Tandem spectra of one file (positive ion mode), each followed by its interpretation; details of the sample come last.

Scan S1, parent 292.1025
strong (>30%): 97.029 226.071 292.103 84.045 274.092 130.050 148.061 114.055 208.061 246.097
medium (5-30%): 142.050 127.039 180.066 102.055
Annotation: Composition C11H18NO8+; not identified further. Retention 1.5 min.
Assigned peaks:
- m/z 84.045 C4H6NO+
- m/z 97.029 C5H5O2+
- m/z 102.055 C4H8NO2+
- m/z 114.055 C5H8NO2+
- m/z 127.039 C6H7O3+
- m/z 130.050 C5H8NO3+
- m/z 142.050 C6H8NO3+
- m/z 148.061 C5H10NO4+
- m/z 180.066 C9H10NO3+
- m/z 208.061 C10H10NO4+ (CH8O4 lost)
- m/z 226.071 C10H12NO5+ (CH6O3 lost)
- m/z 246.097 C10H16NO6+ (CH2O2 lost)
- m/z 274.092 C11H16NO7+ (H2O lost)
- m/z 292.103 precursor

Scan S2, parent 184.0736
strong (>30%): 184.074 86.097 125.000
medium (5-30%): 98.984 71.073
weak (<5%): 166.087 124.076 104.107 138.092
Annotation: Level 2: Phosphocholine | C5H15NO4P | [M]+ | C[N+](C)(C)CCOP(=O)(O)O. Belongs to Organic nitrogen compounds > Organonitrogen compounds. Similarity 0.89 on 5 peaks. Retention 1.5 min.
Assigned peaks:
- m/z 86.097 C5H12N+ (H3PO4 lost)
- m/z 98.984 H4O4P+ (C5H11N lost)
- m/z 104.107 C5H14NO+ choline
- m/z 125.000 C2H6O4P+ (C3H9N lost)
- m/z 184.074 precursor

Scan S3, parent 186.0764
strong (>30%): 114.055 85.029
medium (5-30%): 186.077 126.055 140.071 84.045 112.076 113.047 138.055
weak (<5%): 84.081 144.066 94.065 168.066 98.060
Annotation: Composition C8H12NO4+; not identified further. Retention 1.5 min.
Assigned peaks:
- m/z 84.045 C4H6NO+
- m/z 84.081 C5H10N+
- m/z 85.029 C4H5O2+
- m/z 94.065 C6H8N+ (C2H4O4 lost)
- m/z 112.076 C6H10NO+ (C2H2O3 lost)
- m/z 114.055 C5H8NO2+ (C3H4O2 lost)
- m/z 126.055 C6H8NO2+ (C2H4O2 lost)
- m/z 138.055 C7H8NO2+ (CH4O2 lost)
- m/z 140.071 C7H10NO2+ (CH2O2 lost)
- m/z 144.066 C6H10NO3+ (C2H2O lost)
- m/z 168.066 C8H10NO3+ (H2O lost)
- m/z 186.077 precursor

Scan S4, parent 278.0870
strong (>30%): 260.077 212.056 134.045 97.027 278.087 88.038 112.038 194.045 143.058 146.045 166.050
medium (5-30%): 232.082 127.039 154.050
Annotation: Composition C10H16NO8+; not identified further. Class: Carboxylic acids and derivatives. Retention 1.5 min.
Assigned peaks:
- m/z 127.039 C6H7O3+
- m/z 134.045 C4H8NO4+
- m/z 146.045 C5H8NO4+
- m/z 154.050 C7H8NO3+
- m/z 166.050 C8H8NO3+
- m/z 194.045 C9H8NO4+ (CH8O4 lost)
- m/z 212.056 C9H10NO5+ (CH6O3 lost)
- m/z 232.082 C9H14NO6+ (CH2O2 lost)
- m/z 260.077 C10H14NO7+ (H2O lost)
- m/z 278.087 precursor

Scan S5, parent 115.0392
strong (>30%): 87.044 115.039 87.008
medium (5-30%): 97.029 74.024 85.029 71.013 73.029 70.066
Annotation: Composition C5H7O3+; not identified further. Retention 1.5 min.
Assigned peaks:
- m/z 71.013 C3H3O2+ (C2H4O lost)
- m/z 73.029 C3H5O2+ (C2H2O lost)
- m/z 85.029 C4H5O2+ (CH2O lost)
- m/z 87.008 C3H3O3+ (C2H4 lost)
- m/z 87.044 C4H7O2+ (CO lost)
- m/z 97.029 C5H5O2+ (H2O lost)
- m/z 115.039 precursor

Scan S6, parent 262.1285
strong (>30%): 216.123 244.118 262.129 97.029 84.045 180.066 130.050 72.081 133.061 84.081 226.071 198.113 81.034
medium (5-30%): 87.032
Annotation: Composition C11H20NO6+; not identified further. Class: Carboxylic acids and derivatives. Retention 1.6 min.
Assigned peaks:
- m/z 72.081 C4H10N+
- m/z 81.034 C5H5O+
- m/z 84.045 C4H6NO+
- m/z 84.081 C5H10N+
- m/z 97.029 C5H5O2+
- m/z 130.050 C5H8NO3+
- m/z 180.066 C9H10NO3+ (C2H10O3 lost)
- m/z 198.113 C10H16NO3+ (CH2O2 + H2O lost)
- m/z 216.123 C10H18NO4+ (CH2O2 lost)
- m/z 244.118 C11H18NO5+ (H2O lost)
- m/z 262.129 precursor

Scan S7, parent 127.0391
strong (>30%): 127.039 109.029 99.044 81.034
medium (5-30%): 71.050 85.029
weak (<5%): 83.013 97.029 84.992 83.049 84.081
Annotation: Composition C6H7O3+; not identified further. Retention 1.6 min.
Assigned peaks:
- m/z 71.050 C4H7O+ (C2O2 lost)
- m/z 81.034 C5H5O+ (CH2O2 lost)
- m/z 83.013 C4H3O2+ (C2H4O lost)
- m/z 83.049 C5H7O+ (CO2 lost)
- m/z 84.992 C3HO3+ (C3H6 lost)
- m/z 85.029 C4H5O2+ (C2H2O lost)
- m/z 97.029 C5H5O2+ (CH2O lost)
- m/z 99.044 C5H7O2+ (CO lost)
- m/z 109.029 C6H5O2+ (H2O lost)
- m/z 127.039 precursor

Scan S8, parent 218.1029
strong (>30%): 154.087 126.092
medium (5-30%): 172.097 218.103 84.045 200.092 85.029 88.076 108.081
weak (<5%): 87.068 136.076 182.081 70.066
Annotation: Likely formula C9H15NO5 ([M+H]+, ion C9H16NO5+). Class: Carboxylic acids and derivatives. Retention 1.6 min.
Candidates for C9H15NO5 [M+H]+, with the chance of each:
- CC(=O)C(C)NC(CCC(=O)O)C(=O)O (in silico), p=18%
- something else, p=82%
Assigned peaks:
- m/z 84.045 C4H6NO+
- m/z 85.029 C4H5O2+
- m/z 88.076 C4H10NO+
- m/z 108.081 C7H10N+
- m/z 126.092 C7H12NO+ (C2H4O4 lost)
- m/z 154.087 C8H12NO2+ (CH2O2 + H2O lost)
- m/z 172.097 C8H14NO3+ (CH2O2 lost)
- m/z 200.092 C9H14NO4+ (H2O lost)
- m/z 218.103 precursor

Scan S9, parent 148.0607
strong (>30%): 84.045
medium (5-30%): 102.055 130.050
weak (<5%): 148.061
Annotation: C5H9NO4, seen as [M+H]+; assigned to glutamic acid, NC(CCC(=O)O)C(=O)O. Class: Carboxylic acids and derivatives. Retention 1.6 min.
Candidates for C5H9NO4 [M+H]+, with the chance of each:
- glutamic acid, NC(CCC(=O)O)C(=O)O, p=94%
- something else, p=6%
Assigned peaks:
- m/z 84.045 C4H6NO+ (CH2O2 + H2O lost)
- m/z 102.055 C4H8NO2+ (CH2O2 lost)
- m/z 130.050 C5H8NO3+ (H2O lost)
- m/z 148.061 precursor

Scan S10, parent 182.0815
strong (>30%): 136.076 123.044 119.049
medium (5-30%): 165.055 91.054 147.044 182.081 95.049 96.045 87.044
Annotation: Composition C9H12NO3+; not identified further. Class: Carboxylic acids and derivatives. Retention 1.6 min.
Assigned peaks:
- m/z 87.044 C4H7O2+ (C5H5NO lost)
- m/z 91.054 C7H7+ (C2H5NO3 lost)
- m/z 95.049 C6H7O+ (C3H5NO2 lost)
- m/z 96.045 C5H6NO+ (C4H6O2 lost)
- m/z 119.049 C8H7O+ (CH5NO2 lost)
- m/z 123.044 C7H7O2+ (C2H5NO lost)
- m/z 136.076 C8H10NO+ (CH2O2 lost)
- m/z 147.044 C9H7O2+ (H2O + NH3 lost)
- m/z 165.055 C9H9O3+ (NH3 lost)
- m/z 182.081 precursor

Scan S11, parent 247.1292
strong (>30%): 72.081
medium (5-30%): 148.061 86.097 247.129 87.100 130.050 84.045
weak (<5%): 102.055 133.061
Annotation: Putatively Val-Glu (C10H18N2O5, [M+H]+): CC(C)C(N)C(=O)NC(CCC(=O)O)C(=O)O. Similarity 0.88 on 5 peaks. Retention 1.6 min.
Assigned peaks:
- m/z 72.081 C4H10N+ valine immonium
- m/z 84.045 C4H6NO+
- m/z 102.055 C4H8NO2+
- m/z 130.050 C5H8NO3+
- m/z 148.061 C5H10NO4+ (C5H9NO lost)
- m/z 247.129 precursor

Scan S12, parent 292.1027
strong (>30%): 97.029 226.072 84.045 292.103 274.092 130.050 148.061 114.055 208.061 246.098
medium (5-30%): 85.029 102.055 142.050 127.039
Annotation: Composition C11H18NO8+; not identified further. Class: Carboxylic acids and derivatives. Retention 1.6 min.
Assigned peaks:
- m/z 84.045 C4H6NO+
- m/z 85.029 C4H5O2+
- m/z 97.029 C5H5O2+
- m/z 102.055 C4H8NO2+
- m/z 114.055 C5H8NO2+
- m/z 127.039 C6H7O3+
- m/z 130.050 C5H8NO3+
- m/z 142.050 C6H8NO3+
- m/z 148.061 C5H10NO4+
- m/z 208.061 C10H10NO4+ (CH8O4 lost)
- m/z 226.072 C10H12NO5+ (CH6O3 lost)
- m/z 246.098 C10H16NO6+ (CH2O2 lost)
- m/z 274.092 C11H16NO7+ (H2O lost)
- m/z 292.103 precursor

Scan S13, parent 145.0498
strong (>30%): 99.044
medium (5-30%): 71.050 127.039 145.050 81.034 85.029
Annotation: Composition C6H9O4+; not identified further. Retention 1.7 min.
Assigned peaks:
- m/z 71.050 C4H7O+ (C2H2O3 lost)
- m/z 81.034 C5H5O+ (CH2O2 + H2O lost)
- m/z 85.029 C4H5O2+ (C2H4O2 lost)
- m/z 99.044 C5H7O2+ (CH2O2 lost)
- m/z 127.039 C6H7O3+ (H2O lost)
- m/z 145.050 precursor

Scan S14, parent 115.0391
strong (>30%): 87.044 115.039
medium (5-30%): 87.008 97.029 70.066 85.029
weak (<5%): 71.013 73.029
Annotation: Composition C5H7O3+; not identified further. Retention 1.7 min.
Assigned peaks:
- m/z 71.013 C3H3O2+ (C2H4O lost)
- m/z 85.029 C4H5O2+ (CH2O lost)
- m/z 87.008 C3H3O3+ (C2H4 lost)
- m/z 87.044 C4H7O2+ (CO lost)
- m/z 97.029 C5H5O2+ (H2O lost)
- m/z 115.039 precursor

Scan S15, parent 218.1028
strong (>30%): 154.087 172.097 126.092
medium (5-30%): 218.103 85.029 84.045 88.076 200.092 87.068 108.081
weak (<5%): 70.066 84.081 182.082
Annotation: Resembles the [M+H]+ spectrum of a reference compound (CC(NC(CCC(=O)O)C(=O)O)C(=O)O, m/z 220.0816); the precursor differs by +CH2 -O. Formula C9H15NO5, [M+H]+. The link is tentative. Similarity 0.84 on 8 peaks. Retention 1.7 min.
Assigned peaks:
- m/z 84.045 C4H6NO+
- m/z 85.029 C4H5O2+
- m/z 88.076 C4H10NO+
- m/z 108.081 C7H10N+
- m/z 126.092 C7H12NO+ (C2H4O4 lost)
- m/z 154.087 C8H12NO2+ (CH2O2 + H2O lost)
- m/z 172.097 C8H14NO3+ (CH2O2 lost)
- m/z 182.082 C9H12NO3+ (2 H2O lost)
- m/z 200.092 C9H14NO4+ (H2O lost)
- m/z 218.103 precursor

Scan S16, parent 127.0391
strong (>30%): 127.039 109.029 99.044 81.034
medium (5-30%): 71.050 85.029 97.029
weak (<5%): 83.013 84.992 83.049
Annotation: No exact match. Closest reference: a known compound, Cc1cc(O)c(C)o1 ([M+H]+ 113.0597), shifted by +13.9793 (+O -H2). Formula C6H6O3, [M+H]+. Suggests CH2 oxidized to a carbonyl. The scaffold is a hypothesis. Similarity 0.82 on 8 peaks. May be an in-source fragment of S13. Retention 1.7 min.
Assigned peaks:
- m/z 71.050 C4H7O+ (C2O2 lost)
- m/z 81.034 C5H5O+ (CH2O2 lost)
- m/z 83.013 C4H3O2+ (C2H4O lost)
- m/z 84.992 C3HO3+ (C3H6 lost)
- m/z 85.029 C4H5O2+ (C2H2O lost)
- m/z 99.044 C5H7O2+ (CO lost)
- m/z 109.029 C6H5O2+ (H2O lost)
- m/z 127.039 precursor

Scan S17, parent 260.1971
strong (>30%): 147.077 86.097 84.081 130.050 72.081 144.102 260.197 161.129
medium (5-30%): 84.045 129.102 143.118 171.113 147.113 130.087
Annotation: Likely formula C12H25N3O3 ([M+H]+, ion C12H26N3O3+). Class: Carboxylic acids and derivatives. Retention 1.7 min.
Assigned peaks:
- m/z 72.081 C4H10N+
- m/z 84.045 C4H6NO+
- m/z 84.081 C5H10N+
- m/z 86.097 C5H12N+
- m/z 129.102 C6H13N2O+
- m/z 130.050 C5H8NO3+
- m/z 130.087 C6H12NO2+
- m/z 143.118 C7H15N2O+
- m/z 144.102 C7H14NO2+
- m/z 147.077 C5H11N2O3+
- m/z 147.113 C6H15N2O2+
- m/z 161.129 C7H17N2O2+ (C5H9NO lost)
- m/z 171.113 C8H15N2O2+ (C4H11NO lost)
- m/z 260.197 precursor

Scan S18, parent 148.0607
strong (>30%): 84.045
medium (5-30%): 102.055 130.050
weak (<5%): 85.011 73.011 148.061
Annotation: [M+H]+, C5H9NO4, NC(CCC(=O)O)C(=O)O, glutamic acid [level 2]. Belongs to Organic acids and derivatives > Carboxylic acids and derivatives. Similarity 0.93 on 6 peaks. Retention 1.7 min.
Assigned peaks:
- m/z 84.045 C4H6NO+ (CH2O2 + H2O lost)
- m/z 102.055 C4H8NO2+ (CH2O2 lost)
- m/z 130.050 C5H8NO3+ (H2O lost)
- m/z 148.061 precursor

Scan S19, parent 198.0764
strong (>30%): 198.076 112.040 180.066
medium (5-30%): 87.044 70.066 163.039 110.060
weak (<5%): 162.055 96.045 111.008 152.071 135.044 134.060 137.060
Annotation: Likely formula C9H11NO4 ([M+H]+, ion C9H12NO4+). Retention 1.8 min.
Assigned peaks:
- m/z 70.066 C4H8N+
- m/z 87.044 C4H7O2+
- m/z 96.045 C5H6NO+
- m/z 110.060 C6H8NO+ (C3H4O3 lost)
- m/z 111.008 C5H3O3+ (C4H9NO lost)
- m/z 112.040 C5H6NO2+ (C4H6O2 lost)
- m/z 152.071 C8H10NO2+ (CH2O2 lost)
- m/z 162.055 C9H8NO2+ (2 H2O lost)
- m/z 163.039 C9H7O3+ (H2O + NH3 lost)
- m/z 180.066 C9H10NO3+ (H2O lost)
- m/z 198.076 precursor

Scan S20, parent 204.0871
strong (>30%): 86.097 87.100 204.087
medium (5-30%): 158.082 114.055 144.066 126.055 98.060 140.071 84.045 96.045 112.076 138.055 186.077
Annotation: Composition C8H14NO5+; not identified further. Retention 1.8 min.
Candidates, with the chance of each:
- CN(C=O)C1C(O)OC(CO)C(O)C1O as [M+H-H2O]+, p=14%
- CC1=NC2C(O1)OC(CO)C(O)C2O as [M+H]+, p=4%
- something else, p=82%
Assigned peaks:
- m/z 84.045 C4H6NO+
- m/z 86.097 C5H12N+
- m/z 96.045 C5H6NO+
- m/z 98.060 C5H8NO+
- m/z 112.076 C6H10NO+ (C2H4O4 lost)
- m/z 114.055 C5H8NO2+ (C3H6O3 lost)
- m/z 126.055 C6H8NO2+ (C2H6O3 lost)
- m/z 138.055 C7H8NO2+ (CH6O3 lost)
- m/z 140.071 C7H10NO2+ (CH2O2 + H2O lost)
- m/z 144.066 C6H10NO3+ (C2H4O2 lost)
- m/z 158.082 C7H12NO3+ (CH2O2 lost)
- m/z 186.077 C8H12NO4+ (H2O lost)
- m/z 204.087 precursor

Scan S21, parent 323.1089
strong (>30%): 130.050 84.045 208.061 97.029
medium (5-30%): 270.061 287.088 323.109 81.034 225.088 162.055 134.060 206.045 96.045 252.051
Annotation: Likely formula C11H18N2O9 ([M+H]+, ion C11H19N2O9+). Class: Carboxylic acids and derivatives. Retention 1.8 min.
Assigned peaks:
- m/z 81.034 C5H5O+
- m/z 84.045 C4H6NO+
- m/z 96.045 C5H6NO+
- m/z 97.029 C5H5O2+
- m/z 130.050 C5H8NO3+
- m/z 134.060 C8H8NO+
- m/z 162.055 C9H8NO2+
- m/z 206.045 C10H8NO4+
- m/z 208.061 C10H10NO4+
- m/z 225.088 C10H13N2O4+ (CH6O5 lost)
- m/z 252.051 C11H10NO6+ (H9NO3 lost)
- m/z 270.061 C11H12NO7+ (2 H2O + NH3 lost)
- m/z 287.088 C11H15N2O7+ (2 H2O lost)
- m/z 323.109 precursor

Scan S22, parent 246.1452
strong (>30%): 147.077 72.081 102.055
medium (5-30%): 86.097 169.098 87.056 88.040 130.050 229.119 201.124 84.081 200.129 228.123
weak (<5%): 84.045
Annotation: Likely formula C10H19N3O4 ([M+H]+, ion C10H20N3O4+). Class: Carboxylic acids and derivatives. Retention 1.8 min.
Candidates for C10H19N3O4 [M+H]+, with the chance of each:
- H-Val-Gln-OH, CC(C)C(N)C(=O)NC(CCC(N)=O)C(=O)O, p=10%
- COC(=O)C(CC(N)=O)NC(=O)C(N)C(C)C (in silico), p=3%
- something else, p=87%
Assigned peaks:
- m/z 72.081 C4H10N+
- m/z 84.045 C4H6NO+
- m/z 84.081 C5H10N+
- m/z 86.097 C5H12N+
- m/z 87.056 C3H7N2O+
- m/z 88.040 C3H6NO2+
- m/z 102.055 C4H8NO2+
- m/z 130.050 C5H8NO3+
- m/z 147.077 C5H11N2O3+ (C5H9NO lost)
- m/z 169.098 C8H13N2O2+ (C2H7NO2 lost)
- m/z 201.124 C9H17N2O3+ (CH3NO lost)
- m/z 229.119 C10H17N2O4+ (NH3 lost)

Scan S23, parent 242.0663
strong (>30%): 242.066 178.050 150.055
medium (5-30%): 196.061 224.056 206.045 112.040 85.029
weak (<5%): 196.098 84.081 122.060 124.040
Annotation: Likely formula C10H11NO6 ([M+H]+, ion C10H12NO6+). Retention 1.8 min.
Candidates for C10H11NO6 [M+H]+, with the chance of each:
- 2-(3-methyl-2,5-dioxopyrrol-1-yl)pentanedioic acid, CC1=CC(=O)N(C(CCC(=O)O)C(=O)O)C1=O, p=42%
- 2-(4-methyl-2,5-dioxopyrrol-3-yl)pentanedioic acid, CC1=C(C(CCC(=O)O)C(=O)O)C(=O)NC1=O, p=4%
- something else, p=54%
Assigned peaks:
- m/z 85.029 C4H5O2+
- m/z 112.040 C5H6NO2+
- m/z 150.055 C8H8NO2+ (C2H4O4 lost)
- m/z 178.050 C9H8NO3+ (CH2O2 + H2O lost)
- m/z 196.061 C9H10NO4+ (CH2O2 lost)
- m/z 206.045 C10H8NO4+ (2 H2O lost)
- m/z 224.056 C10H10NO5+ (H2O lost)
- m/z 242.066 precursor

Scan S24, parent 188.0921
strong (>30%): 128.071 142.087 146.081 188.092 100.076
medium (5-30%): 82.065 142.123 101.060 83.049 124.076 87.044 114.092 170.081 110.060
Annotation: Composition C8H14NO4+; not identified further. Retention 1.9 min.
Assigned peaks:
- m/z 82.065 C5H8N+
- m/z 83.049 C5H7O+
- m/z 87.044 C4H7O2+
- m/z 100.076 C5H10NO+ (C3H4O3 lost)
- m/z 101.060 C5H9O2+ (C3H5NO2 lost)
- m/z 110.060 C6H8NO+ (C2H6O3 lost)
- m/z 114.092 C6H12NO+ (C2H2O3 lost)
- m/z 124.076 C7H10NO+ (CH2O2 + H2O lost)
- m/z 128.071 C6H10NO2+ (C2H4O2 lost)
- m/z 142.087 C7H12NO2+ (CH2O2 lost)
- m/z 146.081 C6H12NO3+ (C2H2O lost)
- m/z 170.081 C8H12NO3+ (H2O lost)
- m/z 188.092 precursor

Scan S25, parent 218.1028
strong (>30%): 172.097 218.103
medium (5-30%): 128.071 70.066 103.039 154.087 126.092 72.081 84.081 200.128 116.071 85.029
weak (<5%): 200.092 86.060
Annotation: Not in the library, but it fragments like a known compound (O=C(O)C1CCCN1CC(O)C(O)CO) offset by -2.0157 = -H2. That gives C9H15NO5 ([M+H]+). The link is tentative. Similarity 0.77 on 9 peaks. Retention 1.9 min.
Assigned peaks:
- m/z 70.066 C4H8N+
- m/z 84.081 C5H10N+
- m/z 85.029 C4H5O2+
- m/z 116.071 C5H10NO2+
- m/z 128.071 C6H10NO2+ (C3H6O3 lost)
- m/z 154.087 C8H12NO2+ (CH2O2 + H2O lost)
- m/z 172.097 C8H14NO3+ (CH2O2 lost)
- m/z 200.092 C9H14NO4+ (H2O lost)
- m/z 218.103 precursor

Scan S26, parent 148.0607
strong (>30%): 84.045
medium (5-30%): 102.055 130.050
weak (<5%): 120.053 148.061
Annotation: glutamic acid, C5H9NO4, [M+H]+, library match (level 2). SMILES NC(CCC(=O)O)C(=O)O. Class: Organic acids and derivatives / Carboxylic acids and derivatives. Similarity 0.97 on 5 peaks. Retention 1.9 min.
Assigned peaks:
- m/z 84.045 C4H6NO+ (CH2O2 + H2O lost)
- m/z 102.055 C4H8NO2+ (CH2O2 lost)
- m/z 130.050 C5H8NO3+ (H2O lost)
- m/z 148.061 precursor

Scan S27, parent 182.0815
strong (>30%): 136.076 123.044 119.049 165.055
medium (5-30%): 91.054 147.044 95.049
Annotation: Level 2: Tyrosine | C9H11NO3 | [M+H]+ | c1cc(CC(N)C(=O)O)ccc1O. Class: Organic acids and derivatives / Carboxylic acids and derivatives. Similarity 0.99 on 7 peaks. Retention 1.9 min.
Assigned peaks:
- m/z 91.054 C7H7+ (C2H5NO3 lost)
- m/z 95.049 C6H7O+ (C3H5NO2 lost)
- m/z 119.049 C8H7O+ (CH5NO2 lost)
- m/z 123.044 C7H7O2+ (C2H5NO lost)
- m/z 136.076 C8H10NO+ (CH2O2 lost)
- m/z 147.044 C9H7O2+ (H2O + NH3 lost)
- m/z 165.055 C9H9O3+ (NH3 lost)

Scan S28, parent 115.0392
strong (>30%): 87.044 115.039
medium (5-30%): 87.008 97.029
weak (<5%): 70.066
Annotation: Composition C5H7O3+; not identified further. Retention 1.9 min.
Assigned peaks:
- m/z 87.008 C3H3O3+ (C2H4 lost)
- m/z 87.044 C4H7O2+ (CO lost)
- m/z 97.029 C5H5O2+ (H2O lost)
- m/z 115.039 precursor

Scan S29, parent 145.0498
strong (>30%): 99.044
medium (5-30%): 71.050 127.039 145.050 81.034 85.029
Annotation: Composition C6H9O4+; not identified further. Retention 2.0 min.
Assigned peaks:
- m/z 71.050 C4H7O+ (C2H2O3 lost)
- m/z 81.034 C5H5O+ (CH2O2 + H2O lost)
- m/z 85.029 C4H5O2+ (C2H4O2 lost)
- m/z 99.044 C5H7O2+ (CH2O2 lost)
- m/z 127.039 C6H7O3+ (H2O lost)
- m/z 145.050 precursor

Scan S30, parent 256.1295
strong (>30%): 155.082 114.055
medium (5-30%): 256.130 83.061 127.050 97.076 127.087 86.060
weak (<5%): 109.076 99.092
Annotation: Composition C11H18N3O4+; not identified further. Retention 2.0 min.
Assigned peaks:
- m/z 83.061 C4H7N2+
- m/z 86.060 C4H8NO+
- m/z 97.076 C5H9N2+
- m/z 114.055 C5H8NO2+
- m/z 127.050 C5H7N2O2+
- m/z 127.087 C6H11N2O+
- m/z 155.082 C7H11N2O2+
- m/z 256.130 precursor

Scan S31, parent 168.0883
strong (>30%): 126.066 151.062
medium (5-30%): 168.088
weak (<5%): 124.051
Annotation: Likely formula C6H9N5O ([M+H]+, ion C6H10N5O+). Class: Diazines. Retention 2.0 min.
Assigned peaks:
- m/z 126.066 C5H8N3O+ (CH2N2 lost)
- m/z 151.062 C6H7N4O+ (NH3 lost)
- m/z 168.088 precursor

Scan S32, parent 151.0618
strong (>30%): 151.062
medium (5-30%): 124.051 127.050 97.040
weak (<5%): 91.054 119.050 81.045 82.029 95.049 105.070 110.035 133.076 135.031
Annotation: Likely formula C6H6N4O ([M+H]+, ion C6H7N4O+). Retention 2.0 min.
Assigned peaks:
- m/z 81.045 C4H5N2+ (C2H2N2O lost)
- m/z 82.029 C4H4NO+ (C2H3N3 lost)
- m/z 97.040 C4H5N2O+ (C2H2N2 lost)
- m/z 124.051 C5H6N3O+ (HCN lost)
- m/z 151.062 precursor

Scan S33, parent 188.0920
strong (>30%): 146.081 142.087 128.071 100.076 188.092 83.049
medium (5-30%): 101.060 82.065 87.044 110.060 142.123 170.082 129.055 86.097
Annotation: Composition C8H14NO4+; not identified further. Retention 2.0 min.
Assigned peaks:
- m/z 82.065 C5H8N+
- m/z 83.049 C5H7O+
- m/z 86.097 C5H12N+
- m/z 87.044 C4H7O2+
- m/z 100.076 C5H10NO+ (C3H4O3 lost)
- m/z 101.060 C5H9O2+ (C3H5NO2 lost)
- m/z 110.060 C6H8NO+ (C2H6O3 lost)
- m/z 128.071 C6H10NO2+ (C2H4O2 lost)
- m/z 129.055 C6H9O3+ (C2H5NO lost)
- m/z 142.087 C7H12NO2+ (CH2O2 lost)
- m/z 146.081 C6H12NO3+ (C2H2O lost)
- m/z 170.082 C8H12NO3+ (H2O lost)
- m/z 188.092 precursor

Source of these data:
Sample origin: Solanum lycopersicum
Mass spectrometer: Q Exactive
Study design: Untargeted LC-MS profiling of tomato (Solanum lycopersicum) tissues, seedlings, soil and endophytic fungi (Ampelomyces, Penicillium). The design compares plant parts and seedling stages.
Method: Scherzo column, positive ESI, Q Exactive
Material: Endocarp
Extract: methanol-water (1:1)
Data set: Tomato Endophyte Positive Mode
Tags: Tomato, Endophyte
